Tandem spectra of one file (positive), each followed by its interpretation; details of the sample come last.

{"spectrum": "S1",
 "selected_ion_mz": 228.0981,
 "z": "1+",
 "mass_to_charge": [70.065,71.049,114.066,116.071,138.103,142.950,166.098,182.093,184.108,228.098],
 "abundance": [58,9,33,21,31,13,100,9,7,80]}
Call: Likely formula C9H13N3O4 ([M+H]+, ion C9H14N3O4+). RT 0.3 min.
Peak formulas, by exact mass: 70.065 C4H8N+ | 71.049 C4H7O+ | 114.066 C4H8N3O+ | 116.071 C5H10NO2+ | 138.103 C7H12N3+ | 166.098 C8H12N3O+ | 182.093 C8H12N3O2+ | 184.108 C8H14N3O2+ | 228.098 C9H14N3O4+ precursor

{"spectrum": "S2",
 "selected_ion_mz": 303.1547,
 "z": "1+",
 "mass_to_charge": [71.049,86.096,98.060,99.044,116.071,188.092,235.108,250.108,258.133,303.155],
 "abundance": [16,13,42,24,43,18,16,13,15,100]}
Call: Ion formula C13H23N2O6+; adduct and structure open. RT 0.4 min.
Peak formulas, by exact mass: 71.049 C4H7O+ | 86.096 C5H12N+ | 98.060 C5H8NO+ | 99.044 C5H7O2+ | 116.071 C5H10NO2+ | 188.092 C8H14NO4+ | 235.108 C12H15N2O3+ | 250.108 C13H16NO4+ | 258.133 C12H20NO5+ | 303.155 C13H23N2O6+ precursor

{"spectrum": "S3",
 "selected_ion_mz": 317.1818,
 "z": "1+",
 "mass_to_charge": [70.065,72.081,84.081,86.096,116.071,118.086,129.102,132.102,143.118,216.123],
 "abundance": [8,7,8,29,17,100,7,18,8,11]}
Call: Likely formula C13H24N4O5 ([M+H]+, ion C13H25N4O5+). RT 0.4 min.
Peak formulas, by exact mass: 70.065 C4H8N+ | 72.081 C4H10N+ | 84.081 C5H10N+ | 86.096 C5H12N+ | 116.071 C5H10NO2+ | 118.086 C5H12NO2+ | 129.102 C6H13N2O+ | 132.102 C6H14NO2+ | 143.118 C7H15N2O+ | 216.123 C10H18NO4+

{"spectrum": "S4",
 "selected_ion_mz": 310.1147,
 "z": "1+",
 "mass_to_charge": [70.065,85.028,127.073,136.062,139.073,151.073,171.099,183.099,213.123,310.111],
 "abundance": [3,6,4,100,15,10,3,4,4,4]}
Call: Likely formula C12H15N5O5 ([M+H]+, ion C12H16N5O5+). RT 0.4 min.
Structure candidates for C12H15N5O5 [M+H]+, most likely first: CC(=O)OC1C(O)C(CO)OC1n1cnc2c(N)ncnc21: 0.09 | CC(=O)OC1C(CO)OC(n2cnc3c(N)ncnc32)C1O: 0.08 | something else: 0.83
Peak formulas, by exact mass: 85.028 C4H5O2+ | 136.062 C5H6N5+

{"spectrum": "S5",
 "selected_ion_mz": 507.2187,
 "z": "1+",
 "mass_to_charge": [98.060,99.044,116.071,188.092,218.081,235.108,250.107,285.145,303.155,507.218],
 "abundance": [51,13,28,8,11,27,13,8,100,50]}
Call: Likely formula C21H34N2O12 ([M+H]+, ion C21H35N2O12+). RT 0.5 min.
Structure candidates for C21H34N2O12 [M+H]+, most likely first: COC1=C(NC(CCC(N)=O)COC2OC(COC(C)=O)C(O)C(O)C2O)CC(O)(CO)CC1=O (in silico): 0.13 | something else: 0.87
Peak formulas, by exact mass: 98.060 C5H8NO+ | 99.044 C5H7O2+ | 116.071 C5H10NO2+ | 188.092 C8H14NO4+ | 218.081 C12H12NO3+ | 235.108 C12H15N2O3+ | 250.107 C13H16NO4+ | 285.145 C13H21N2O5+ | 303.155 C13H23N2O6+ | 507.218 C21H35N2O12+ precursor

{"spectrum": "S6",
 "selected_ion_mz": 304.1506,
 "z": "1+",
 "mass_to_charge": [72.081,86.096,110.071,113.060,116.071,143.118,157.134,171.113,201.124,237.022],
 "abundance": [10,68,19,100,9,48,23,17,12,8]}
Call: Likely formula C12H21N3O6 ([M+H]+, ion C12H22N3O6+). RT 0.5 min.
Peak formulas, by exact mass: 72.081 C4H10N+ | 86.096 C5H12N+ | 110.071 C5H8N3+ | 113.060 C6H9O2+ | 116.071 C5H10NO2+ | 143.118 C7H15N2O+ | 157.134 C8H17N2O+ | 171.113 C8H15N2O2+ | 201.124 C9H17N2O3+

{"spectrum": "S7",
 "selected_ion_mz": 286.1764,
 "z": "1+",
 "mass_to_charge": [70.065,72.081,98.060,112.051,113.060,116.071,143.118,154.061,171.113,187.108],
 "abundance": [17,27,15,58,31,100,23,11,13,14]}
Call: Likely formula C13H23N3O4 ([M+H]+, ion C13H24N3O4+). RT 0.5 min.
Structure candidates for C13H23N3O4 [M+H]+, most likely first: Val-Ala-Pro, CC(NC(=O)C(N)C(C)C)C(=O)N1CCCC1C(=O)O: 0.07 | Ala-Val-Pro, CC(N)C(=O)NC(C(=O)N1CCCC1C(=O)O)C(C)C: 0.06 | something else: 0.87
Peak formulas, by exact mass: 70.065 C4H8N+ | 72.081 C4H10N+ | 98.060 C5H8NO+ | 112.051 C4H6N3O+ | 113.060 C6H9O2+ | 116.071 C5H10NO2+ | 143.118 C7H15N2O+ | 154.061 C6H8N3O2+ | 171.113 C8H15N2O2+ | 187.108 C8H15N2O3+

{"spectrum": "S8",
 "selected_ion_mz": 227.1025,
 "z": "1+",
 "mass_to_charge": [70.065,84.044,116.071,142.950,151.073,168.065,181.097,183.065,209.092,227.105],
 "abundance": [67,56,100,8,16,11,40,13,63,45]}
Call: Level 3: C10H14N2O4 | [M+H]+ | PyroGlu-Pro or isomer | O=C1CCC(C(=O)N2CCCC2C(=O)O)N1. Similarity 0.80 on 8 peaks. RT 0.5 min.
Peak formulas, by exact mass: 70.065 C4H8N+ | 84.044 C4H6NO+ | 116.071 C5H10NO2+ | 181.097 C9H13N2O2+ | 209.092 C10H13N2O3+ | 227.105 C10H15N2O4+ precursor

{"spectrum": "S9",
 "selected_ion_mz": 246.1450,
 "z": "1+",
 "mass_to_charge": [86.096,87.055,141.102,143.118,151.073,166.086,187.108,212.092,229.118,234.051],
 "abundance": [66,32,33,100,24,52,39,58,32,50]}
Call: Likely formula C10H19N3O4 ([M+H]+, ion C10H20N3O4+). Likely class: Carboxylic acids and derivatives. RT 0.5 min.
Peak formulas, by exact mass: 86.096 C5H12N+ | 87.055 C3H7N2O+ | 141.102 C7H13N2O+ | 143.118 C7H15N2O+ | 166.086 C9H12NO2+ | 187.108 C8H15N2O3+ | 229.118 C10H17N2O4+

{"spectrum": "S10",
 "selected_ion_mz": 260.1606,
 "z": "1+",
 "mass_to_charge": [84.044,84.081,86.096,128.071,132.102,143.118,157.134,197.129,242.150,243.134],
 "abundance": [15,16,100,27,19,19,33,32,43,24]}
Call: Likely formula C11H21N3O4 ([M+H]+, ion C11H22N3O4+). RT 0.5 min.
Peak formulas, by exact mass: 84.044 C4H6NO+ | 84.081 C5H10N+ | 86.096 C5H12N+ | 128.071 C6H10NO2+ | 132.102 C6H14NO2+ | 143.118 C7H15N2O+ | 157.134 C8H17N2O+ | 197.129 C10H17N2O2+ | 242.150 C11H20N3O3+ | 243.134 C11H19N2O4+

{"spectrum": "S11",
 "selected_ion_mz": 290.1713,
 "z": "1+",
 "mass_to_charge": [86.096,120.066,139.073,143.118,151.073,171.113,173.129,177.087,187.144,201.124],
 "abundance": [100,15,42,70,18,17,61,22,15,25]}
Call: Likely formula C12H23N3O5 ([M+H]+, ion C12H24N3O5+). RT 0.6 min.
Structure candidates for C12H23N3O5 [M+H]+, most likely first: Leu-Ser-Ala, CC(C)CC(N)C(=O)NC(CO)C(=O)NC(C)C(=O)O: 0.08 | Ser-Leu-Ala, CC(C)CC(NC(=O)C(N)CO)C(=O)NC(C)C(=O)O: 0.07 | Gly-Leu-Thr, CC(C)CC(NC(=O)CN)C(=O)NC(C(=O)O)C(C)O: 0.06 | something else: 0.79
Peak formulas, by exact mass: 86.096 C5H12N+ | 120.066 C4H10NO3+ | 143.118 C7H15N2O+ | 171.113 C8H15N2O2+ | 173.129 C8H17N2O2+ | 177.087 C6H13N2O4+ | 187.144 C9H19N2O2+ | 201.124 C9H17N2O3+

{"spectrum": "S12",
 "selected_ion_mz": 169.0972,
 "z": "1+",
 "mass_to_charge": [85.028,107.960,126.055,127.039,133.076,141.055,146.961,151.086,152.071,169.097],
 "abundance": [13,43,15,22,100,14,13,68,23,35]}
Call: Ion formula C8H13N2O2+; adduct and structure open. RT 0.6 min.
Peak formulas, by exact mass: 85.028 C4H5O2+ | 126.055 C6H8NO2+ | 133.076 C8H9N2+ | 151.086 C8H11N2O+ | 152.071 C8H10NO2+ | 169.097 C8H13N2O2+ precursor

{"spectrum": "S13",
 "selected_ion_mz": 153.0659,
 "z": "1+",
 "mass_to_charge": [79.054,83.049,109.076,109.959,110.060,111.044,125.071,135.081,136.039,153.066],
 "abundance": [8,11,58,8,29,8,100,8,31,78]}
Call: Likely formula C7H8N2O2 ([M+H]+, ion C7H9N2O2+). RT 0.6 min.
Peak formulas, by exact mass: 79.054 C6H7+ | 83.049 C5H7O+ | 109.076 C6H9N2+ | 110.060 C6H8NO+ | 111.044 C6H7O2+ | 125.071 C6H9N2O+ | 136.039 C7H6NO2+ | 153.066 C7H9N2O2+ precursor

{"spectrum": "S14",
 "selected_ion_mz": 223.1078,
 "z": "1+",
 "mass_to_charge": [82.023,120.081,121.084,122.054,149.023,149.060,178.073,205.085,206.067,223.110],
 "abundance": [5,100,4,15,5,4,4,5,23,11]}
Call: Likely formula C11H14N2O3 ([M+H]+, ion C11H15N2O3+). RT 0.6 min.
Peak formulas, by exact mass: 120.081 C8H10N+ | 149.023 C8H5O3+ | 223.110 C11H15N2O3+ precursor

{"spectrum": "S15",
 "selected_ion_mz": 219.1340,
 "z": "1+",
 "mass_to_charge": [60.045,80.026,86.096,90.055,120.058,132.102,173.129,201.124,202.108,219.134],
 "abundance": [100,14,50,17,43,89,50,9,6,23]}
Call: [M+H]+ of Serylleucine (C9H18N2O4); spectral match. C(C)(C)CC(NC(=O)C(N)CO)C(=O)O Stereochemistry is not determined. RT 0.6 min.
Peak formulas, by exact mass: 60.045 C2H6NO+ | 86.096 C5H12N+ | 90.055 C3H8NO2+ | 132.102 C6H14NO2+ | 173.129 C8H17N2O2+ | 201.124 C9H17N2O3+ | 202.108 C9H16NO4+ | 219.134 C9H19N2O4+ precursor

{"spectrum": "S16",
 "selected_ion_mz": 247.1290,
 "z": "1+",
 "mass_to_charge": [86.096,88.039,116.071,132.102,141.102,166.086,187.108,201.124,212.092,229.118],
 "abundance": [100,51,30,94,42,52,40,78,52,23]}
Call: [M+H]+ of aspartylleucine (C10H18N2O5); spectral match. C(CC(C)C)(NC(=O)C(N)CC(=O)O)C(=O)O Isomers are not excluded. RT 0.6 min.
Peak formulas, by exact mass: 86.096 C5H12N+ | 88.039 C3H6NO2+ | 116.071 C5H10NO2+ | 132.102 C6H14NO2+ | 141.102 C7H13N2O+ | 166.086 C9H12NO2+ | 187.108 C8H15N2O3+ | 201.124 C9H17N2O3+ | 212.092 C10H14NO4+ | 229.118 C10H17N2O4+

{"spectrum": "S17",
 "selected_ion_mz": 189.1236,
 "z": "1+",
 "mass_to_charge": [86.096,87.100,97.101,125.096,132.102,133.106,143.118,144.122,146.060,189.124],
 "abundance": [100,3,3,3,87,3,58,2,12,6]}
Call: Likely formula C8H16N2O3 ([M+H]+, ion C8H17N2O3+). RT 0.6 min.
Structure candidates for C8H16N2O3 [M+H]+, most likely first: Gly-Ile, CCC(C)C(NC(=O)CN)C(=O)O: 0.15 | Gly-Leu, CC(C)CC(NC(=O)CN)C(=O)O: 0.12 | something else: 0.73
Peak formulas, by exact mass: 86.096 C5H12N+ | 132.102 C6H14NO2+ | 143.118 C7H15N2O+ | 189.124 C8H17N2O3+ precursor

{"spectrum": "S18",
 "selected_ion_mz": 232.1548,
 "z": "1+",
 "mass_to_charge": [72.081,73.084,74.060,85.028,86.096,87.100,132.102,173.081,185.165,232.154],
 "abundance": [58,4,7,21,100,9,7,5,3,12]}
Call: Ion formula C11H22NO4+; adduct and structure open. RT 0.7 min.
Peak formulas, by exact mass: 72.081 C4H10N+ | 74.060 C3H8NO+ | 85.028 C4H5O2+ | 86.096 C5H12N+ | 132.102 C6H14NO2+ | 173.081 C8H13O4+ | 232.154 C11H22NO4+ precursor

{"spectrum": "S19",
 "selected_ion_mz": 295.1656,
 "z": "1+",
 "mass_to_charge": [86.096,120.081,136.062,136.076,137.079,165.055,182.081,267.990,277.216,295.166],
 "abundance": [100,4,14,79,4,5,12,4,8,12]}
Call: Likely formula C15H22N2O4 ([M+H]+, ion C15H23N2O4+). RT 1.2 min.
Peak formulas, by exact mass: 86.096 C5H12N+ | 120.081 C8H10N+ | 136.076 C8H10NO+ | 165.055 C9H9O3+ | 182.081 C9H12NO3+ | 295.166 C15H23N2O4+ precursor

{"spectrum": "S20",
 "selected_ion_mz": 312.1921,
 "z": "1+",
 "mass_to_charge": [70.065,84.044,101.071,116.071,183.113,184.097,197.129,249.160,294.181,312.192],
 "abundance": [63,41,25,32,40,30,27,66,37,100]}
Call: Tentative composition C15H26N3O4+. RT 1.4 min.
Peak formulas, by exact mass: 70.065 C4H8N+ | 84.044 C4H6NO+ | 101.071 C4H9N2O+ | 116.071 C5H10NO2+ | 183.113 C9H15N2O2+ | 184.097 C9H14NO3+ | 197.129 C10H17N2O2+ | 249.160 C14H21N2O2+ | 294.181 C15H24N3O3+ | 312.192 C15H26N3O4+ precursor

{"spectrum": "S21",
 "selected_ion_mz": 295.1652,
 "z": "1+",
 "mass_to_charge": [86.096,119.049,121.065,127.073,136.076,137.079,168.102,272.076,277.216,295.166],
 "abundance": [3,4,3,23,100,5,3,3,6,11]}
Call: Likely formula C15H22N2O4 ([M+H]+, ion C15H23N2O4+). Likely class: Carboxylic acids and derivatives. RT 2.0 min.
Peak formulas, by exact mass: 136.076 C8H10NO+ | 295.166 C15H23N2O4+ precursor

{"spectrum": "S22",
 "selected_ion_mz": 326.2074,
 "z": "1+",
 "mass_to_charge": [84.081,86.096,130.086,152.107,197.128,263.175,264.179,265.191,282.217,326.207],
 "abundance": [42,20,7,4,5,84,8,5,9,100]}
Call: Ion formula C16H28N3O4+; adduct and structure open. Likely class: Carboxylic acids and derivatives. RT 2.1 min.
Peak formulas, by exact mass: 84.081 C5H10N+ | 86.096 C5H12N+ | 130.086 C6H12NO2+ | 152.107 C9H14NO+ | 197.128 C10H17N2O2+ | 263.175 C15H23N2O2+ | 265.191 C15H25N2O2+ | 282.217 C15H28N3O2+ | 326.207 C16H28N3O4+ precursor

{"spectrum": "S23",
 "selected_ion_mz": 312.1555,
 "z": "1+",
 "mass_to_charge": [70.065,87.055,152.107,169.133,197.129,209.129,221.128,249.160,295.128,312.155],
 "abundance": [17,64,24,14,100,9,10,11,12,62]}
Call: Ion formula C14H22N3O5+; adduct and structure open. RT 2.2 min.
Peak formulas, by exact mass: 70.065 C4H8N+ | 87.055 C3H7N2O+ | 152.107 C9H14NO+ | 169.133 C9H17N2O+ | 197.129 C10H17N2O2+ | 209.129 C11H17N2O2+ | 221.128 C12H17N2O2+ | 295.128 C14H19N2O5+ | 312.155 C14H22N3O5+ precursor

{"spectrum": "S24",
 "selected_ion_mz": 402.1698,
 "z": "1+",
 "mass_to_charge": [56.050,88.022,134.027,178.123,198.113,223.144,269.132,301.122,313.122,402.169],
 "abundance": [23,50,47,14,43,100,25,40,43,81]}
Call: Likely formula C17H27N3O6S ([M+H]+, ion C17H28N3O6S+). RT 2.4 min.
Peak formulas, by exact mass: 56.050 C3H6N+ | 88.022 C3H6NS+ | 134.027 C4H8NO2S+ | 178.123 C11H16NO+ | 198.113 C10H16NO3+ | 223.144 C12H19N2O2+ | 269.132 C13H21N2O2S+ | 301.122 C13H21N2O4S+ | 313.122 C14H21N2O4S+ | 402.169 C17H28N3O6S+ precursor

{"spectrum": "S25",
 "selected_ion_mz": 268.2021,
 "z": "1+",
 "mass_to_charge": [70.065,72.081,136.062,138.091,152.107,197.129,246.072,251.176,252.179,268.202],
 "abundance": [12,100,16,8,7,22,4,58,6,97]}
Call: Likely formula C14H25N3O2 ([M+H]+, ion C14H26N3O2+). RT 2.4 min.
Peak formulas, by exact mass: 70.065 C4H8N+ | 72.081 C4H10N+ | 138.091 C8H12NO+ | 152.107 C9H14NO+ | 197.129 C10H17N2O2+ | 251.176 C14H23N2O2+ | 268.202 C14H26N3O2+ precursor

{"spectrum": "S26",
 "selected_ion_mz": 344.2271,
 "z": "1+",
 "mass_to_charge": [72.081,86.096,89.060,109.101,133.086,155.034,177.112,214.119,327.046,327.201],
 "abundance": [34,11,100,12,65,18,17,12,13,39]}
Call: Ion formula C14H34NO8+; adduct and structure open. RT 2.4 min.
Peak formulas, by exact mass: 89.060 C4H9O2+ | 109.101 C8H13+ | 133.086 C6H13O3+ | 155.034 C7H7O4+ | 177.112 C8H17O4+ | 327.201 C14H31O8+

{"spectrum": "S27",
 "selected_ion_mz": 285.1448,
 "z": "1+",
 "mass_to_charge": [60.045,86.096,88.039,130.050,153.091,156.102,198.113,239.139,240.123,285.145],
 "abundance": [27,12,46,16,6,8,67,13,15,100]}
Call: Ion formula C13H21N2O5+; adduct and structure open. RT 2.5 min.
Peak formulas, by exact mass: 60.045 C2H6NO+ | 86.096 C5H12N+ | 88.039 C3H6NO2+ | 130.050 C5H8NO3+ | 153.091 C9H13O2+ | 156.102 C8H14NO2+ | 198.113 C10H16NO3+ | 239.139 C12H19N2O3+ | 240.123 C12H18NO4+ | 285.145 C13H21N2O5+ precursor

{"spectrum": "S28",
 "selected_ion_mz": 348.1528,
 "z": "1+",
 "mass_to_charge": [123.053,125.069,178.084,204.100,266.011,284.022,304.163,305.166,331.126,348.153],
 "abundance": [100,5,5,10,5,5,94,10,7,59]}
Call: Likely formula C15H23N3O5 ([M+Na]+, ion C15H23N3NaO5+). RT 2.6 min.
Peak formulas, by exact mass: 123.053 C4H8N2NaO+ | 125.069 C4H10N2NaO+ | 178.084 C8H13NNaO2+ | 204.100 C10H15NNaO2+ | 304.163 C14H23N3NaO3+ | 331.126 C15H20N2NaO5+ | 348.153 C15H23N3NaO5+ precursor

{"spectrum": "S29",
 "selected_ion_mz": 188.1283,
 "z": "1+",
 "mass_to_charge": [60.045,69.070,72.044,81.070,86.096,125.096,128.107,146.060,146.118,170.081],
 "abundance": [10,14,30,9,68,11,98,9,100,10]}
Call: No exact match. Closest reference: N-(5-acetamidopentyl)acetamide, CC(=O)NCCCCCNC(C)=O ([M+H]+ 187.1441), shifted by +0.9840 (+O -HN). That gives C9H17NO3 ([M+H]+). The formula is firmer than the structure. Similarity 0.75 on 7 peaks. RT 2.6 min.
Peak formulas, by exact mass: 60.045 C2H6NO+ | 69.070 C5H9+ | 72.044 C3H6NO+ | 86.096 C5H12N+ | 128.107 C7H14NO+ | 146.118 C7H16NO2+

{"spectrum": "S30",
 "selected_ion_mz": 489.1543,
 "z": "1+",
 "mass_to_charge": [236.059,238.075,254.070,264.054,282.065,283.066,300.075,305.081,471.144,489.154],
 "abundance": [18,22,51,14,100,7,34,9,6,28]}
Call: The ion is best explained as C19H19F2N10O4+. RT 2.7 min.
Peak formulas, by exact mass: 236.059 C6H8F2N5O3+ | 238.075 C6H10F2N5O3+ | 300.075 C11H7FN9O+ | 305.081 C9H11F2N6O4+ | 471.144 C19H17F2N10O3+ | 489.154 C19H19F2N10O4+ precursor

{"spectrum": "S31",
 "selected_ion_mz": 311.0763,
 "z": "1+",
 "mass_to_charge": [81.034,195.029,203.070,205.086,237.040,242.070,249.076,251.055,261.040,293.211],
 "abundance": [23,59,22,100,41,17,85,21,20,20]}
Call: Likely formula C14H14O8 ([M+H]+, ion C14H15O8+). RT 2.8 min.
Peak formulas, by exact mass: 81.034 C5H5O+ | 195.029 C9H7O5+ | 203.070 C12H11O3+ | 205.086 C12H13O3+ | 237.040 C11H9O6+ | 249.076 C13H13O5+ | 251.055 C12H11O6+ | 261.040 C13H9O6+

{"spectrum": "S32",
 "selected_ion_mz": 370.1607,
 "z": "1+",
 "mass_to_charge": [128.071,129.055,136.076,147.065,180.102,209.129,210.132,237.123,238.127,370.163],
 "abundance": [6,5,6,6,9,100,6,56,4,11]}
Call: Formula C16H23N3O7 ([M+H]+), rings plus double bonds: 7. No structure assigned. RT 2.9 min.
Peak formulas, by exact mass: 128.071 C6H10NO2+ | 129.055 C6H9O3+ | 136.076 C8H10NO+ | 147.065 C6H11O4+ | 180.102 C10H14NO2+ | 209.129 C11H17N2O2+ | 237.123 C12H17N2O3+ | 370.163 C16H24N3O7+ precursor

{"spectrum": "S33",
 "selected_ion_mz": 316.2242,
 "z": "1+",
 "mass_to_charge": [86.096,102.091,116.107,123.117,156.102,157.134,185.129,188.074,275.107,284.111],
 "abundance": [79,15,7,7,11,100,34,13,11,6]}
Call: Likely formula C15H29N3O4 ([M+H]+, ion C15H30N3O4+). RT 2.9 min.
Structure candidates for C15H29N3O4 [M+H]+, most likely first: Ala-Ile-Ile, CCC(C)C(NC(=O)C(NC(=O)C(C)N)C(C)CC)C(=O)O: 0.08 | Ala-Ile-Leu, CCC(C)C(NC(=O)C(C)N)C(=O)NC(CC(C)C)C(=O)O: 0.06 | Ala-Leu-Ile, CCC(C)C(NC(=O)C(CC(C)C)NC(=O)C(C)N)C(=O)O: 0.05 | Ala-Leu-Leu, CC(C)CC(NC(=O)C(CC(C)C)NC(=O)C(C)N)C(=O)O: 0.03 | something else: 0.78
Peak formulas, by exact mass: 86.096 C5H12N+ | 102.091 C5H12NO+ | 116.107 C6H14NO+ | 123.117 C9H15+ | 156.102 C8H14NO2+ | 157.134 C8H17N2O+ | 185.129 C9H17N2O2+

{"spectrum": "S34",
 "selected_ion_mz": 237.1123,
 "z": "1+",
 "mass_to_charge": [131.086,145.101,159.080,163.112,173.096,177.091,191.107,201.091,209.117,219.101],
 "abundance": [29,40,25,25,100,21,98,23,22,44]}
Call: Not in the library, but it fragments like a known compound (CC(C(=O)O)=C1CCC2(C)CCC(=O)C(C)C2C1=O) offset by -28.0313 = -C2H4. Likely C13H16O4, observed as [M+H]+. The scaffold is a hypothesis. RT 2.9 min.
Peak formulas, by exact mass: 131.086 C10H11+ | 145.101 C11H13+ | 159.080 C11H11O+ | 163.112 C11H15O+ | 173.096 C12H13O+ | 177.091 C11H13O2+ | 191.107 C12H15O2+ | 201.091 C13H13O2+ | 209.117 C12H17O3+ | 219.101 C13H15O3+

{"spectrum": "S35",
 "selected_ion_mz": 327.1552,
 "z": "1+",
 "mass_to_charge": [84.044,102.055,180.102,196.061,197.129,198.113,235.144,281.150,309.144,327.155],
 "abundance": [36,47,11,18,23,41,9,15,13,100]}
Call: Ion formula C15H23N2O6+; adduct and structure open. RT 3.0 min.
Peak formulas, by exact mass: 84.044 C4H6NO+ | 102.055 C4H8NO2+ | 180.102 C10H14NO2+ | 196.061 C9H10NO4+ | 197.129 C10H17N2O2+ | 198.113 C10H16NO3+ | 235.144 C13H19N2O2+ | 281.150 C14H21N2O4+ | 309.144 C15H21N2O5+ | 327.155 C15H23N2O6+ precursor

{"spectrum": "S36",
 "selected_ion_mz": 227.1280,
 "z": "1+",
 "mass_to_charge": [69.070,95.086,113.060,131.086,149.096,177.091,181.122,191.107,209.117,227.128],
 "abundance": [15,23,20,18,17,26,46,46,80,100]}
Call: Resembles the [M+H]+ spectrum of 2-((1S)-1-Hydroxypentyl)-4-methoxy-2,3-dihydropyran-6-one (CCCCC(O)C1CC(OC)=CC(=O)O1, m/z 215.1278); the precursor differs by +C. Formula C12H18O4, [M+H]+. The scaffold is a hypothesis. RT 3.1 min.
Peak formulas, by exact mass: 69.070 C5H9+ | 95.086 C7H11+ | 113.060 C6H9O2+ | 131.086 C10H11+ | 149.096 C10H13O+ | 177.091 C11H13O2+ | 181.122 C11H17O2+ | 191.107 C12H15O2+ | 209.117 C12H17O3+ | 227.128 C12H19O4+ precursor

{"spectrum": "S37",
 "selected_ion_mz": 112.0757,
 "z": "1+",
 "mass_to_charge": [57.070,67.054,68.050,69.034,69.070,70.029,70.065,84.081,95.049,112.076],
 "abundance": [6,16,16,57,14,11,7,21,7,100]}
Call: Ion formula C6H10NO+; adduct and structure open. RT 3.1 min.
Peak formulas, by exact mass: 57.070 C4H9+ | 67.054 C5H7+ | 68.050 C4H6N+ | 69.034 C4H5O+ | 69.070 C5H9+ | 70.029 C3H4NO+ | 70.065 C4H8N+ | 84.081 C5H10N+ | 95.049 C6H7O+ | 112.076 C6H10NO+ precursor

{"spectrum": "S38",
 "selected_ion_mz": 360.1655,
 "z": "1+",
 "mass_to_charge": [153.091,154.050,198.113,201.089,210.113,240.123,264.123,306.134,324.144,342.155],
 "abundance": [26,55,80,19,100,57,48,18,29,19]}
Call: Ion formula C16H26NO8+; adduct and structure open. RT 3.2 min.
Peak formulas, by exact mass: 153.091 C9H13O2+ | 154.050 C7H8NO3+ | 198.113 C10H16NO3+ | 210.113 C11H16NO3+ | 240.123 C12H18NO4+ | 264.123 C14H18NO4+ | 306.134 C16H20NO5+ | 324.144 C16H22NO6+ | 342.155 C16H24NO7+

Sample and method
Organism or sample type: Alternaria
Instrument: Q Exactive
Preparation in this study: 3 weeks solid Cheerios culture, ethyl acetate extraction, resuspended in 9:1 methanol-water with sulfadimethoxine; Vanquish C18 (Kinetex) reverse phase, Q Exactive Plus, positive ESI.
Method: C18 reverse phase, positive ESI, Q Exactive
Time: 3 weeks
Material: fungal culture extract
Extract: ethyl acetate
Title: Chemical and Genetic Fungal Diversity
Accession: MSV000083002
